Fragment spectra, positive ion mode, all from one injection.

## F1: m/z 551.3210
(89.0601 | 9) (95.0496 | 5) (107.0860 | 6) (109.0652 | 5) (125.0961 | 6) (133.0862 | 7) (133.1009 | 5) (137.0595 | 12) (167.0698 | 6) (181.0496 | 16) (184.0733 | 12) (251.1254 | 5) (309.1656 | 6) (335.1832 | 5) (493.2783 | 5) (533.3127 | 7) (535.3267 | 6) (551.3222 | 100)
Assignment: The ion is best explained as C30H47O9+. RT = 203 s.
Assigned peaks: 89.0601 C4H9O2+; 95.0496 C6H7O+; 107.0860 C8H11+; 109.0652 C7H9O+; 133.0862 C6H13O3+; 133.1009 C10H13+; 137.0595 C8H9O2+; 167.0698 C9H11O3+; 181.0496 C9H9O4+; 184.0733 C9H12O4+•; 493.2783 C27H41O8+ (C3H6O lost); 533.3127 C30H45O8+ (H2O lost); 551.3222 C30H47O9+ precursor

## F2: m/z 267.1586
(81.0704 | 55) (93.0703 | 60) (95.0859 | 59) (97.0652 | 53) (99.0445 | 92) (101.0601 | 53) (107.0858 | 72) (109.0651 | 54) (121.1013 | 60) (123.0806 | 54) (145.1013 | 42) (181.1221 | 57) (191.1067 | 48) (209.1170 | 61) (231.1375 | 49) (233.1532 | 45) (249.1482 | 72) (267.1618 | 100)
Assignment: Unassigned. RT = 207 s

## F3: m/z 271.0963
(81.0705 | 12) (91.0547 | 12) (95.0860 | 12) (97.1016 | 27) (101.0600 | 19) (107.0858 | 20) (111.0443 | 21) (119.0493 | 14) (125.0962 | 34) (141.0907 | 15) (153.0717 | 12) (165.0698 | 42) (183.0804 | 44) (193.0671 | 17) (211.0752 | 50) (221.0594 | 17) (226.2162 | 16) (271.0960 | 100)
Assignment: Ion formula C16H15O4+; adduct and structure open. Confidence 1.00. RT = 221 s.
Assigned peaks: 81.0705 C6H9+ (C10H6O4 lost); 91.0547 C7H7+ (C9H8O4 lost); 101.0600 C5H9O2+ (C11H6O2 lost); 107.0858 C8H11+ (C8H4O4 lost); 111.0443 C6H7O2+ (C10H8O2 lost); 119.0493 C8H7O+ (C8H8O3 lost); 165.0698 C13H9+ (C3H6O4 lost); 183.0804 C13H11O+ (C3H4O3 lost); 211.0752 C14H11O2+ (C2H4O2 lost); 221.0594 C15H9O2+ (CH6O2 lost); 271.0960 C16H15O4+ precursor

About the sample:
Source given for the study: environmental samples
Instrument: Q-Exactive
Preparation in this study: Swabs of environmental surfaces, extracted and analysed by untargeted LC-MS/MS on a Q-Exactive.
Setting: human habitat
Material: environmental swab
Title: MS Human Habitat Group 2
Keywords: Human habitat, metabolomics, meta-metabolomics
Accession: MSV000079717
